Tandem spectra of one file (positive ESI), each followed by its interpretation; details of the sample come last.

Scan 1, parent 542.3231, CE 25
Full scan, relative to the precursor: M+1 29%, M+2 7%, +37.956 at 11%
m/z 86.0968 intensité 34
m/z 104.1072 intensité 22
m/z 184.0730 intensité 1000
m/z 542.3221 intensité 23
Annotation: LPC 20:5, C28H48NO7P, [M+H]+; lysophosphatidylcholine by its class-specific fragments. Elutes at 1.3 min.
Fragment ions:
- 542.3221 precursor
- 184.0730 C5H15NO4P+

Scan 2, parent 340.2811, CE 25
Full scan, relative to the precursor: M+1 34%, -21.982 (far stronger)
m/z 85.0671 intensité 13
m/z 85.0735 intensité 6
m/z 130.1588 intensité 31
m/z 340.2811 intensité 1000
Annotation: Composition C18H39NNaO3+; not identified further. This ion alone may not settle the call. Elutes at 1.3 min.
Fragment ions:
- 340.2811 precursor
- 130.1588 C8H20N+

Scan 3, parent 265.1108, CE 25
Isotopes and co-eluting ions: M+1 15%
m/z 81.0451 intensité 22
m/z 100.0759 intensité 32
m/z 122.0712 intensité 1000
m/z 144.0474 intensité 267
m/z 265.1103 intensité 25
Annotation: Composition C12H17N4OS+; not identified further. Likely class: Diazines. Elutes at 1.4 min.
Fragment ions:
- 265.1103 precursor
- 144.0474 C6H10NOS+
- 122.0712 C6H8N3+

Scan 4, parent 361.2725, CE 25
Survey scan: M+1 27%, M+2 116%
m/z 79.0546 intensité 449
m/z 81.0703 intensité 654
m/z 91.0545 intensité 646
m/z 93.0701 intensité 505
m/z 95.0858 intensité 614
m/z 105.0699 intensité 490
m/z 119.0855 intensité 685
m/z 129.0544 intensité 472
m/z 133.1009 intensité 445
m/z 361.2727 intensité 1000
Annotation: Composition C23H37O3+; not identified further. Elutes at 1.4 min.
Fragment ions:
- 361.2727 precursor
- 133.1009 C10H13+
- 129.0544 C6H9O3+
- 119.0855 C9H11+
- 105.0699 C8H9+
- 95.0858 C7H11+
- 93.0701 C7H9+
- 91.0545 C7H7+
- 81.0703 C6H9+
- 79.0546 C6H7+

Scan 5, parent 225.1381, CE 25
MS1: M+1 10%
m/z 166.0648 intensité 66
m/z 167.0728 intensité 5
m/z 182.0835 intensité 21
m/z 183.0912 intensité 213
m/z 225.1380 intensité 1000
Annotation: Likely formula C15H16N2 ([M+H]+, ion C15H17N2+). Elutes at 1.4 min.
Fragment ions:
- 225.1380 precursor
- 183.0912 C12H11N2+
- 166.0648 C12H8N+

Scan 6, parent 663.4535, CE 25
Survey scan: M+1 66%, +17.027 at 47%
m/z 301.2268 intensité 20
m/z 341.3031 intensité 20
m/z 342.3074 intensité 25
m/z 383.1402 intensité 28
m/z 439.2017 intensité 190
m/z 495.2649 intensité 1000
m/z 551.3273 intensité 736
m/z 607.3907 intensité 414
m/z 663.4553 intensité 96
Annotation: Tris(2,4-di-tert-butylphenyl)phosphate, C42H63O4P, [M+H]+, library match (level 2). SMILES CC(C)(C)c1ccc(OP(=O)(Oc2ccc(C(C)(C)C)cc2C(C)(C)C)Oc2ccc(C(C)(C)C)cc2C(C)(C)C)c(C(C)(C)C)c1. Elutes at 1.4 min.
Fragment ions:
- 663.4553 precursor
- 607.3907 C38H56O4P+
- 551.3273 C34H48O4P+
- 495.2649 C30H40O4P+
- 383.1402 C22H24O4P+

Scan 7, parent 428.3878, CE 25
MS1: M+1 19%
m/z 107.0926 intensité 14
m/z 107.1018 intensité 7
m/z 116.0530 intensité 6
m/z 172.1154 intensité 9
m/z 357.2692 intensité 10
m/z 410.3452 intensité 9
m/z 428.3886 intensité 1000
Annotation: Not annotated. Elutes at 1.4 min.

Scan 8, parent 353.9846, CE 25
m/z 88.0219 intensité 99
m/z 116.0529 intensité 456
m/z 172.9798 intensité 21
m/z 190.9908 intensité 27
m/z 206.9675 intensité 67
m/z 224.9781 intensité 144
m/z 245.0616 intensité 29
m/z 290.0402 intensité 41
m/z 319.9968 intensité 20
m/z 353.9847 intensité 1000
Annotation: Not annotated. Elutes at 1.4 min.

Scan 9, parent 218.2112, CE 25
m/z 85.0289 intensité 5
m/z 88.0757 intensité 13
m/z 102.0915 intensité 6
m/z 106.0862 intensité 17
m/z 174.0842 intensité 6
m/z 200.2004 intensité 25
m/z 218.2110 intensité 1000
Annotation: Composition C12H28NO2+; not identified further. Elutes at 1.4 min.
Fragment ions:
- 218.2110 precursor
- 200.2004 C12H26NO+

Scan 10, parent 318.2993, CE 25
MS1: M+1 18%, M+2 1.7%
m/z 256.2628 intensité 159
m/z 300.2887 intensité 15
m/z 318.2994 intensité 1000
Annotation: Composition C18H40NO3+; not identified further. Elutes at 1.4 min.
Fragment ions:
- 318.2994 precursor
- 256.2628 C16H34NO+

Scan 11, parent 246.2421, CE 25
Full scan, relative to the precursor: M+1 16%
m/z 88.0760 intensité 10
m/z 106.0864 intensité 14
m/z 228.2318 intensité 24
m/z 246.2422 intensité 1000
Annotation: Composition C14H32NO2+; not identified further. Elutes at 1.4 min.
Fragment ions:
- 246.2422 precursor
- 228.2318 C14H30NO+

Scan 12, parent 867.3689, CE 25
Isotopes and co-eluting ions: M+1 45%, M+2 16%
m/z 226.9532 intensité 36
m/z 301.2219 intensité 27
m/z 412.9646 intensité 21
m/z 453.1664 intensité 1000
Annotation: Not annotated. Elutes at 1.4 min.

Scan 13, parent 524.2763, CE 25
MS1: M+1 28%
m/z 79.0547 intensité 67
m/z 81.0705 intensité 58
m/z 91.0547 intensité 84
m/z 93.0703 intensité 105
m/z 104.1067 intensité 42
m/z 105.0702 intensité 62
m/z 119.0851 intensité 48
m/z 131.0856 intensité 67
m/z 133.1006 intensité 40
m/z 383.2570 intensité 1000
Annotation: Best formula C27H42NO7P as [M+H]+; not identified further. Elutes at 1.4 min.
Fragment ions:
- 133.1006 C10H13+
- 131.0856 C10H11+
- 119.0851 C9H11+
- 105.0702 C8H9+
- 104.1067 C5H14NO+
- 93.0703 C7H9+
- 91.0547 C7H7+
- 81.0705 C6H9+
- 79.0547 C6H7+

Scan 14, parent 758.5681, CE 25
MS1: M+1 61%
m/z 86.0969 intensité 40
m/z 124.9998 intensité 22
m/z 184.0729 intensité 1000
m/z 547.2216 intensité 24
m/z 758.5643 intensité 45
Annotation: PC 34:2, C42H80NO8P, [M+H]+; phosphatidylcholine by its class-specific fragments. Elutes at 1.4 min.
Fragment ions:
- 758.5643 precursor
- 184.0729 C5H15NO4P+
- 86.0969 C5H12N+

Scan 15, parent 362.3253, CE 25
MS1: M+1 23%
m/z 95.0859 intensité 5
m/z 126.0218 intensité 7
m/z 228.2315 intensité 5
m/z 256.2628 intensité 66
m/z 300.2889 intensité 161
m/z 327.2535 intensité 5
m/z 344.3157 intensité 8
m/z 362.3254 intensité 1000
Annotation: Likely formula C20H43NO4 ([M+H]+, ion C20H44NO4+). Likely class: Organonitrogen compounds. Elutes at 1.5 min.
Fragment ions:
- 362.3254 precursor
- 344.3157 C20H42NO3+
- 300.2889 C18H38NO2+
- 256.2628 C16H34NO+
Candidates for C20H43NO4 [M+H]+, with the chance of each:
- 36% CCCCCCCCCCCCN(CCOCCO)CCOCCO
- 64% none of these

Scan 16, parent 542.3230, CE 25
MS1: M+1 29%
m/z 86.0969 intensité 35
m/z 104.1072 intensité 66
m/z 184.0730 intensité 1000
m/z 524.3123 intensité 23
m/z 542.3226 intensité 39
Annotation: LPC 20:5, C28H48NO7P, [M+H]+; lysophosphatidylcholine by its class-specific fragments. Elutes at 1.5 min.
Fragment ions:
- 542.3226 precursor
- 184.0730 C5H15NO4P+
- 104.1072 C5H14NO+

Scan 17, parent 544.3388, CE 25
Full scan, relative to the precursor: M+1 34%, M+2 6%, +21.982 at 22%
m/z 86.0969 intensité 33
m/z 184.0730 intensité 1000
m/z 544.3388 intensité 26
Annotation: Likely formula C28H50NO7P ([M+H]+, ion C28H51NO7P+). Likely class: Glycerophospholipids. Elutes at 1.5 min.
Fragment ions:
- 544.3388 precursor
- 184.0730 C5H15NO4P+

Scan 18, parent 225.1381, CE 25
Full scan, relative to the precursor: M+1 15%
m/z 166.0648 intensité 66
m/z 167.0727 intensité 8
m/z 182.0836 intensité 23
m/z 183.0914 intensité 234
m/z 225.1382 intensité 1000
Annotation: Likely formula C15H16N2 ([M+H]+, ion C15H17N2+). Elutes at 1.5 min.
Fragment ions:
- 225.1382 precursor
- 183.0914 C12H11N2+
- 166.0648 C12H8N+

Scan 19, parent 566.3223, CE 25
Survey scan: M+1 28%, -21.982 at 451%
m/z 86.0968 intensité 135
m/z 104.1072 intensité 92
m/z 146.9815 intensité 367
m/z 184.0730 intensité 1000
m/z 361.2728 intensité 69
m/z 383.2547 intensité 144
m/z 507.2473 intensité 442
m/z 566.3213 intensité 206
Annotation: Composition C28H50NNaO7P+; not identified further. Likely class: Glycerophospholipids. Elutes at 1.5 min.
Fragment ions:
- 566.3213 precursor
- 507.2473 C25H41NaO7P+
- 146.9815 C2H5NaO4P+
- 104.1072 C5H14NO+
- 86.0968 C5H12N+

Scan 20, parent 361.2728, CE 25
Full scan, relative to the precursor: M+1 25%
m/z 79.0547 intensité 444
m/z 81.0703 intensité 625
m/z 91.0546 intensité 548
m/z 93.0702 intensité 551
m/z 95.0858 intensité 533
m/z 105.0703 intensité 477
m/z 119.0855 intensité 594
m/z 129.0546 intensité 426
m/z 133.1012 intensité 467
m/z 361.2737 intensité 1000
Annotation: Composition C23H37O3+; not identified further. Elutes at 1.5 min.
Fragment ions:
- 361.2737 precursor
- 133.1012 C10H13+
- 129.0546 C6H9O3+
- 119.0855 C9H11+
- 105.0703 C8H9+
- 95.0858 C7H11+
- 93.0702 C7H9+
- 91.0546 C7H7+
- 81.0703 C6H9+
- 79.0547 C6H7+

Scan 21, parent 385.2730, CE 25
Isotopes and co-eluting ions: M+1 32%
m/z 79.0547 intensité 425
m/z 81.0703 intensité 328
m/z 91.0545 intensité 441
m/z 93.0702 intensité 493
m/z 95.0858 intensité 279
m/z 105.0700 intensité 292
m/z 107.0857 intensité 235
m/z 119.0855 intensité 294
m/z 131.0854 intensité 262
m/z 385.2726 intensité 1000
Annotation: Composition C25H37O3+; not identified further. Elutes at 1.5 min.
Fragment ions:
- 385.2726 precursor
- 131.0854 C10H11+
- 119.0855 C9H11+
- 107.0857 C8H11+
- 105.0700 C8H9+
- 95.0858 C7H11+
- 93.0702 C7H9+
- 91.0545 C7H7+
- 81.0703 C6H9+
- 79.0547 C6H7+

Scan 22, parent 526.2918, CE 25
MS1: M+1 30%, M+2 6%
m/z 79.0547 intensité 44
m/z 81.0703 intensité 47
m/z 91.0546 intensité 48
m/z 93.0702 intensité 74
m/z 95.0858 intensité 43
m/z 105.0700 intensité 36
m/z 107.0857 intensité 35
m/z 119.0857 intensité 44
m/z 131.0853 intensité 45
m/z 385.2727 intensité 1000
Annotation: Fragments are those of a lysophosphatidylethanolamine. Mass fits LPE 22:6, C27H44NO7P, as [M+H]+. Elutes at 1.5 min.
Fragment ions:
- 131.0853 C10H11+
- 119.0857 C9H11+
- 95.0858 C7H11+
- 93.0702 C7H9+
- 91.0546 C7H7+
- 81.0703 C6H9+
- 79.0547 C6H7+

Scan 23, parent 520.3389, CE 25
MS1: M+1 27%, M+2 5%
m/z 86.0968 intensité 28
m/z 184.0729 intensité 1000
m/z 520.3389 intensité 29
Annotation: Composition C26H51NO7P+; not identified further. Likely class: Glycerophospholipids. Elutes at 1.5 min.
Fragment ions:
- 520.3389 precursor
- 184.0729 C5H15NO4P+

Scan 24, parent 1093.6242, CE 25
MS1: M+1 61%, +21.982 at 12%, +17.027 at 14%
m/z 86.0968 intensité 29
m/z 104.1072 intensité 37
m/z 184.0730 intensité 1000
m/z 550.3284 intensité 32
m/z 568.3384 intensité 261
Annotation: No annotation. Elutes at 1.5 min.

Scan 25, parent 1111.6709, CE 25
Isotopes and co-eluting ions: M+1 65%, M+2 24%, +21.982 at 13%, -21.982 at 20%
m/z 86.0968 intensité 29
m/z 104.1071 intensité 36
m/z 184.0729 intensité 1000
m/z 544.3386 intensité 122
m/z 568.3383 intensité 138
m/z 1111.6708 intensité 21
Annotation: No confident match or formula. Elutes at 1.6 min.

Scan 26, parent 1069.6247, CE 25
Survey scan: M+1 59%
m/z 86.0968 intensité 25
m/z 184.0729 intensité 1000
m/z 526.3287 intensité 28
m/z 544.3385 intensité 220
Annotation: Unknown. Elutes at 1.6 min.

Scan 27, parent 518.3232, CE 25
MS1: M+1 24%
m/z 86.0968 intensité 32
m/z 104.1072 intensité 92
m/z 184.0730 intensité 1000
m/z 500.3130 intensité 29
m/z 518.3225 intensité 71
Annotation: lysophosphatidylcholine; LPC 18:3; C26H48NO7P; [M+H]+. Elutes at 1.6 min.
Fragment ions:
- 518.3225 precursor
- 184.0730 C5H15NO4P+
- 104.1072 C5H14NO+

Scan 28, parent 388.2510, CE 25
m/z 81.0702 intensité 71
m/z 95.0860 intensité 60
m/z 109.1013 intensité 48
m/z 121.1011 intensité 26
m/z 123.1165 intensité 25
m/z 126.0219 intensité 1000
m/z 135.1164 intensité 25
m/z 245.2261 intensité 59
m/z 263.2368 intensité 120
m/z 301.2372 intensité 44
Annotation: C20H37NO4S, seen as [M+H]+: FA 18:2 amide of taurine. (N-acyl amide). Elutes at 1.6 min.
Fragment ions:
- 263.2368 C18H31O+
- 245.2261 C18H29+
- 135.1164 C10H15+
- 126.0219 C2H8NO3S+
- 123.1165 C9H15+
- 121.1011 C9H13+
- 109.1013 C8H13+
- 95.0860 C7H11+
- 81.0702 C6H9+

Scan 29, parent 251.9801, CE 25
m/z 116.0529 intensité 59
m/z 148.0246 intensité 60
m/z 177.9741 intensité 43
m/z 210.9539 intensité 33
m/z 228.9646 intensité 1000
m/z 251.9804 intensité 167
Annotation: No confident match or formula. Elutes at 1.6 min.

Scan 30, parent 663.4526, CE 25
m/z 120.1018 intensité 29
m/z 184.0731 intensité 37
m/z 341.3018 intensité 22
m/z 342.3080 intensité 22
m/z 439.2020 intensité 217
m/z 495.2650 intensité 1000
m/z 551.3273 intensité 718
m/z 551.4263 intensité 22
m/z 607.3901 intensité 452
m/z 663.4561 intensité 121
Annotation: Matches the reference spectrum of Tris(2,4-di-tert-butylphenyl)phosphate. Formula C42H63O4P, ion [M+H]+, structure CC(C)(C)c1ccc(OP(=O)(Oc2ccc(C(C)(C)C)cc2C(C)(C)C)Oc2ccc(C(C)(C)C)cc2C(C)(C)C)c(C(C)(C)C)c1. Elutes at 1.6 min.
Fragment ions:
- 663.4561 precursor
- 607.3901 C38H56O4P+
- 551.3273 C34H48O4P+
- 495.2650 C30H40O4P+

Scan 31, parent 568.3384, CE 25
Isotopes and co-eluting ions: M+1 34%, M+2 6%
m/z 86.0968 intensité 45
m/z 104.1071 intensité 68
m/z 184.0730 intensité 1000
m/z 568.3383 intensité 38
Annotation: Lipid: LPC 22:6 (C30H50NO7P, [M+H]+). Elutes at 1.6 min.
Fragment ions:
- 568.3383 precursor
- 184.0730 C5H15NO4P+
- 104.1071 C5H14NO+
- 86.0968 C5H12N+

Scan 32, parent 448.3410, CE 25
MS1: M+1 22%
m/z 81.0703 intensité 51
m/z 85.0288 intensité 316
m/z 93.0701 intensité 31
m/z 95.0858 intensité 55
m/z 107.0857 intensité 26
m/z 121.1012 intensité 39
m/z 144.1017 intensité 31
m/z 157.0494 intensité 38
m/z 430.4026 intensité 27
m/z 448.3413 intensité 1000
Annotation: CAR 20:4, C27H45NO4, [M+H]+; acylcarnitine by its class-specific fragments. Elutes at 1.6 min.
Fragment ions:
- 448.3413 precursor
- 157.0494 C7H9O4+
- 144.1017 C7H14NO2+
- 121.1012 C9H13+
- 107.0857 C8H11+
- 95.0858 C7H11+
- 93.0701 C7H9+
- 85.0288 C4H5O2+
- 81.0703 C6H9+

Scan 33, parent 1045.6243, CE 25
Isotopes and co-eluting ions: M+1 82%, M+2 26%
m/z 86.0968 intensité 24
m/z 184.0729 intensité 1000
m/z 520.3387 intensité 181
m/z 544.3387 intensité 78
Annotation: No annotation. Elutes at 1.6 min.

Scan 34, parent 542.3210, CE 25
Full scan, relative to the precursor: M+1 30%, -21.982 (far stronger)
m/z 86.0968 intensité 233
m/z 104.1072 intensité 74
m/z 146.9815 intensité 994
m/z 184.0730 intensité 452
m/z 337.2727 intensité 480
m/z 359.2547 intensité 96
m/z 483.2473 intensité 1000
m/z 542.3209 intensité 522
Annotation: Likely formula C26H50NO7P ([M+Na]+, ion C26H50NNaO7P+). Likely class: Glycerophospholipids. Elutes at 1.6 min.
Fragment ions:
- 542.3209 precursor
- 483.2473 C23H41NaO7P+
- 359.2547 C21H36NaO3+
- 337.2727 C19H38NaO3+
- 146.9815 C2H5NaO4P+
- 104.1072 C5H14NO+
- 86.0968 C5H12N+

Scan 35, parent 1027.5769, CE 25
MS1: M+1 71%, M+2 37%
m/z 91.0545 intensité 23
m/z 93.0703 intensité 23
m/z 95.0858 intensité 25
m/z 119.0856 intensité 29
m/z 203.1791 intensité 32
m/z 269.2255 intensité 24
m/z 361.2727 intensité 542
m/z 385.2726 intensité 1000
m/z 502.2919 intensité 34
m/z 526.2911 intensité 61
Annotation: Unknown. Elutes at 1.6 min.

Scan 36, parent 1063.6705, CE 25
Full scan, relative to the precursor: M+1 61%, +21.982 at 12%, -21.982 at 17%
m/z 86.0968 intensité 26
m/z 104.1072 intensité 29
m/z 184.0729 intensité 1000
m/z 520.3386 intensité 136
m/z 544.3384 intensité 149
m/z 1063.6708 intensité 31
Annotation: Unassigned. Elutes at 1.6 min.

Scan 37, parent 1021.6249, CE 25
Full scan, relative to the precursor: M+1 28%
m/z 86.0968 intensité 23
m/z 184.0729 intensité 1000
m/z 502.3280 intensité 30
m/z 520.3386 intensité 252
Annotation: Unassigned. Elutes at 1.6 min.

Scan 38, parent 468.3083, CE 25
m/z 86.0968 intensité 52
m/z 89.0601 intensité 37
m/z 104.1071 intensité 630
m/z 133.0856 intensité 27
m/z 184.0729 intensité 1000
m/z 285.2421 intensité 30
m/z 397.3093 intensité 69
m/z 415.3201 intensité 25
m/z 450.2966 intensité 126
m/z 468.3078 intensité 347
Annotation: Fragments are those of a lysophosphatidylcholine. Mass fits LPC 14:0, C22H46NO7P, as [M+H]+. Elutes at 1.6 min.
Fragment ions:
- 468.3078 precursor
- 450.2966 C22H45NO6P+
- 397.3093 C20H46O5P+
- 184.0729 C5H15NO4P+
- 104.1071 C5H14NO+
- 86.0968 C5H12N+

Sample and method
Organism: Mus musculus
Mass spectrometer: Thermo Q Exactive Plus Orbitrap
Genotype: wild type
Method: positive mode, reversed phase C18
Time: 3 h NAC
Material: liver
Treatment: 24 h fasting then N-acetylcysteine
Sample: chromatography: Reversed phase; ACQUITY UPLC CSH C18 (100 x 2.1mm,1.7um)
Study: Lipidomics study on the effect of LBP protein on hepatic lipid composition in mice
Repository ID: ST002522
